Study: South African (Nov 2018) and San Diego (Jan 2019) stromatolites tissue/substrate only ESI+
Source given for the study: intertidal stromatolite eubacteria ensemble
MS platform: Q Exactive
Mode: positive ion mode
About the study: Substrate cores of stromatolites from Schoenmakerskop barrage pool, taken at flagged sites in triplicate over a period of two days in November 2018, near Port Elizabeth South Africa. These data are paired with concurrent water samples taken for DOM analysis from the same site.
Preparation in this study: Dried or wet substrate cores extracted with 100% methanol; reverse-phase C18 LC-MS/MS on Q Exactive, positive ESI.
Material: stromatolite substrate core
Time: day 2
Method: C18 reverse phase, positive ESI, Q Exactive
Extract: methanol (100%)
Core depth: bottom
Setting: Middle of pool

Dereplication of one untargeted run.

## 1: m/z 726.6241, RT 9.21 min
strong (>30%): 236.149 [C10H22NO5+] 726.625 [C43H84NO7+ precursor]
medium (5-30%): 144.102 [C7H14NO2+] 162.113 [C7H16NO3+] 252.144 [C10H22NO6+] 431.371 456.372 470.383 [C27H52NO5+] 474.379 [C26H52NO6+] 488.397 502.410 [C28H56NO6+]
weak (<5%): 79.077 125.095 136.059 183.955 333.367 670.078
ID: DGTS 33:0, C43H83NO7, [M+H]+; DGTS or DGTA betaine lipid by its class-specific fragments.

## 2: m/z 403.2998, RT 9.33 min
strong (>30%): 95.086 [C7H11+] 105.070 [C8H9+] 109.065 [C7H9O+] 119.086 [C9H11+] 121.101 [C9H13+]
medium (5-30%): 81.070 [C6H9+] 91.054 [C7H7+] 93.070 [C7H9+] 107.085 [C8H11+] 109.101 [C8H13+] 111.080 [C7H11O+] 123.117 [C9H15+] 131.086 [C10H11+] 133.101 [C10H13+] 135.080 [C9H11O+] 137.096 [C9H13O+] 143.086 [C11H11+] 145.101 [C11H13+] 147.117 [C11H15+] 157.101 [C12H13+] 159.117 [C12H15+] 161.096 [C11H13O+] 161.132 [C12H17+] 169.101 [C13H13+] 171.116 [C13H15+] 175.148 [C13H19+] 183.117 [C14H15+] 189.164 [C14H21+] 195.118 [C15H15+] 197.132 [C15H17+] 199.147 201.128 [C14H17O+] 209.133 [C16H17+ loss of C13H22O] 211.149 [C16H19+ loss of C13H20O] 221.133 [C17H17+ loss of C12H22O] 223.148 [C17H19+ loss of C12H20O]
ID: Formula only (level 4): ion C29H39O+; adduct uncertain.

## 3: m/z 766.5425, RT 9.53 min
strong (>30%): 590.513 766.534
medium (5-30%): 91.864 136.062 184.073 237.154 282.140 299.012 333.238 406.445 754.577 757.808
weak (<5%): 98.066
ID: Not annotated.

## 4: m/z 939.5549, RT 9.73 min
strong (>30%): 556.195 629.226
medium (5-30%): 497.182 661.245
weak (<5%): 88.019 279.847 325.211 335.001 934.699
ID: Unknown.

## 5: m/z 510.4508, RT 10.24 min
strong (>30%): 109.101 [C8H13+] 127.112 [C8H15O+] 197.117 [C11H17O3+]
medium (5-30%): 83.086 [C6H11+] 97.101 [C7H13+] 155.107 [C9H15O2+] 173.117 [C9H17O3+] 179.107 [C11H15O2+] 215.128 [C11H19O4+]
weak (<5%): 111.117
ID: Formula only (level 4): ion C31H60NO4+; adduct uncertain.

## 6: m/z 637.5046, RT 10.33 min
strong (>30%): 165.127 [C11H17O+] 289.216 [C19H29O2+] 313.273 [C19H37O3+] 619.494 [C38H67O6+ loss of H2O] 637.504 [C38H69O7+ precursor]
medium (5-30%): 81.070 [C6H9+] 83.086 [C6H11+] 85.101 [C6H13+] 95.086 [C7H11+] 97.101 [C7H13+] 105.070 [C8H9+] 107.086 [C8H11+] 109.065 [C7H9O+] 109.101 [C8H13+] 119.086 [C9H11+] 163.112 [C11H15O+] 177.128 [C12H17O+] 191.143 [C13H19O+] 261.222 [C18H29O+] 307.227 [C19H31O3+] 363.253 [C22H35O4+] 601.482 [C38H65O5+ loss of 2 H2O]
weak (<5%): 93.070 [C7H9+] 97.065 [C6H9O+] 99.080 [C6H11O+] 123.117 [C9H15+] 133.101 135.080 [C9H11O+] 147.117 161.132 [C12H17+] 173.133 181.159 239.237 [C16H31O+] 251.164 271.207 [C19H27O+] 381.264 [C22H37O5+]
ID: Best ion formula, uncertain: C38H69O7+.

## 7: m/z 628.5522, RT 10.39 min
strong (>30%): 292.263 [C19H34NO+] 310.274 [C19H36NO2+] 592.529 [C37H70NO4+ loss of 2 H2O]
medium (5-30%): 83.086 [C6H11+] 84.044 [C4H6NO+] 95.086 [C7H11+] 98.060 [C5H8NO+] 102.055 [C4H8NO2+] 110.060 [C6H8NO+] 112.076 [C6H10NO+] 114.055 [C5H8NO2+] 132.066 [C5H10NO3+] 300.290 [C18H38NO2+] 328.284 [C19H38NO3+] 610.539 [C37H72NO5+ loss of H2O]
weak (<5%): 81.070 [C6H9+] 93.070 [C7H9+] 97.101 [C7H13+] 121.064 135.080 149.096 324.289 414.320
ID: Ion formula C37H74NO6+; adduct and structure open.

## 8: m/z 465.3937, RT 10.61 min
strong (>30%): 141.054 [C7H9O3+] 447.383 [C29H51O3+ loss of H2O] 465.394 [C29H53O4+ precursor]
medium (5-30%): 125.023 [C6H5O3+] 153.055 [C8H9O3+] 209.117 [C12H17O3+] 223.133 [C13H19O3+] 237.149 [C14H21O3+] 251.164 [C15H23O3+] 265.180 [C16H25O3+] 279.196 [C17H27O3+ loss of C12H26O] 293.211 [C18H29O3+ loss of C11H24O] 307.227 [C19H31O3+ loss of C10H22O] 321.242 [C20H33O3+ loss of C9H20O] 335.258 [C21H35O3+ loss of C8H18O] 349.273 [C22H37O3+ loss of C7H16O]
weak (<5%): 83.086 [C6H11+] 93.070 97.101 125.060 195.102 [C11H15O3+] 363.290 377.305 391.321
ID: Likely formula C29H52O4 ([M+H]+, ion C29H53O4+).

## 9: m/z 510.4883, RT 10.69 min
strong (>30%): 208.206 [C14H26N+] 236.237 [C16H30N+] 264.268 [C18H34N+]
medium (5-30%): 82.065 [C5H8N+] 196.206 [C13H26N+] 224.237 [C15H30N+] 226.217 [C14H28NO+] 254.248 [C16H32NO+] 282.278 [C18H36NO+] 492.477 [C32H62NO2+ loss of H2O]
weak (<5%): 95.085 [C7H11+] 252.269 [C17H34N+] 474.463
ID: Cer 32:1;O2, C32H63NO3, [M+H]+; ceramide by its class-specific fragments.

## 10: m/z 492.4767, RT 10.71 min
strong (>30%): 208.206 [C14H26N+] 236.237 [C16H30N+] 264.269 [C18H34N+]
medium (5-30%): 82.065 [C5H8N+] 196.206 [C13H26N+] 224.237 [C15H30N+] 226.216 [C14H28NO+] 236.260 254.247 [C16H32NO+] 282.278 [C18H36NO+] 492.478 [C32H62NO2+ precursor]
weak (<5%): 81.070 [C6H9+] 95.086 99.109 109.101 123.847 157.967 186.167
ID: Cer 32:1;O2, C32H63NO3, [M+H-H2O]+; ceramide by its class-specific fragments.

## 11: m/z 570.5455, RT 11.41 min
strong (>30%): 266.284 [C18H36N+] 284.295 [C18H38NO+] 552.535 [C35H70NO3+ loss of H2O]
medium (5-30%): 81.070 [C6H9+] 83.086 [C6H11+] 95.086 [C7H11+] 97.101 [C7H13+] 109.101 [C8H13+] 254.284 [C17H36N+] 286.275 [C17H36NO2+] 534.525 [C35H68NO2+ loss of 2 H2O]
weak (<5%): 570.547 [C35H72NO4+ precursor]
ID: Likely formula C35H71NO4 ([M+H]+, ion C35H72NO4+).

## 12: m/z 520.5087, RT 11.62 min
strong (>30%): 208.206 [C14H26N+] 264.268 [C18H34N+]
medium (5-30%): 82.065 [C5H8N+] 252.269 [C17H34N+] 282.279 [C18H36NO+]
weak (<5%): 196.206 520.506 [C34H66NO2+ precursor]
ID: [M+H-H2O]+ of Cer 34:1;O2, C34H67NO3 (rule-based lipid annotation).
